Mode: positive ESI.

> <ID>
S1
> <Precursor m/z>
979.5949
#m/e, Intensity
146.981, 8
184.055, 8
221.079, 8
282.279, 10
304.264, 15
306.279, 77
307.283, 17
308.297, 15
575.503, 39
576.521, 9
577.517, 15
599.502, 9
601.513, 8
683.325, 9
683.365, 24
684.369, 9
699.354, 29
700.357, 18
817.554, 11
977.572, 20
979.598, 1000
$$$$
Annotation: Not annotated. Elutes at 9.1 min.

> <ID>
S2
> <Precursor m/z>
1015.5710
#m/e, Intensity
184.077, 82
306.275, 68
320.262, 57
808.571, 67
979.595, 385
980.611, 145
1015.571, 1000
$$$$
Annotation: Not annotated. Elutes at 9.3 min.

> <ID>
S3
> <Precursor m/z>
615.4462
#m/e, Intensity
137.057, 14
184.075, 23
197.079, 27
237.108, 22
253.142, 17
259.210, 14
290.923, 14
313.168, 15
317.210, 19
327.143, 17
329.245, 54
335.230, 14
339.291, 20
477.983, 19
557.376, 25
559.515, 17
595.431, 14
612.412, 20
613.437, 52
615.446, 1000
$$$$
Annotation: No confident match or formula. Elutes at 9.6 min.

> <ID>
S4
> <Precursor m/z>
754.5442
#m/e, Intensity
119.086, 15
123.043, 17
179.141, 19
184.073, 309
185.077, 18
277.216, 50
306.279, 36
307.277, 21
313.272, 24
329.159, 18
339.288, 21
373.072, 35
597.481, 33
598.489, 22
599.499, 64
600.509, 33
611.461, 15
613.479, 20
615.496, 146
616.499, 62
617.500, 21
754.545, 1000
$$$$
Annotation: Unassigned. Elutes at 9.7 min.

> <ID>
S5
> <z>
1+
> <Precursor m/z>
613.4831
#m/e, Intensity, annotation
81.071, 76, C6H9+
95.086, 103, C7H11+
109.102, 140, C8H13+
121.101, 126, C9H13+
133.101, 110, C10H13+
135.117, 120, C10H15+
147.116, 138, C11H15+
149.132, 105, C11H17+
159.117, 99, C12H15+
161.133, 91, C12H17+
173.134, 91, 
259.206, 136, C18H27O+
261.222, 230, C18H29O+
333.243, 88, C21H33O3+
335.258, 383, C21H35O3+
336.262, 94, 
337.274, 155, C21H37O3+
521.436, 82, C36H57O2+ loss of C3H8O3
539.448, 74, C36H59O3+ loss of C3H6O2
595.472, 203, C39H63O4+ loss of H2O
596.476, 96, 
613.483, 1000, C39H65O5+ (precursor)
$$$$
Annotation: The ion is C39H65O5+. Estimated probability 1.00. Elutes at 10.2 min.

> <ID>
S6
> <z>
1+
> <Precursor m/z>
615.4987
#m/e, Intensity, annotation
95.085, 150, C7H11+
107.087, 76, C8H11+
109.102, 134, C8H13+
121.101, 101, C9H13+
123.116, 79, C9H15+
133.102, 90, C10H13+
135.117, 112, C10H15+
147.118, 124, 
149.133, 143, C11H17+
163.149, 88, C12H19+
173.133, 78, C13H17+
207.100, 105, 
261.222, 218, C18H29O+
319.223, 87, 
333.170, 104, C19H25O5+
335.260, 226, 
337.274, 270, C21H37O3+
409.333, 81, C25H45O4+
523.447, 78, 
597.488, 214, C39H65O4+ loss of H2O
598.490, 114, 
615.498, 1000, C39H67O5+ (precursor)
$$$$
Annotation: Ion formula probably C39H67O5+. Elutes at 10.5 min.

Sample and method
Source given for the study: food metagenome
MS platform: maXis
Preparation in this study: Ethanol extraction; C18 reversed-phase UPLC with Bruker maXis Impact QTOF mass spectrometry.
Material: food
Extract: ethanol
Method: C18 RP-UPLC, Bruker maXis Impact QTOF
Title: ONR - Human Diet - QTOF
MassIVE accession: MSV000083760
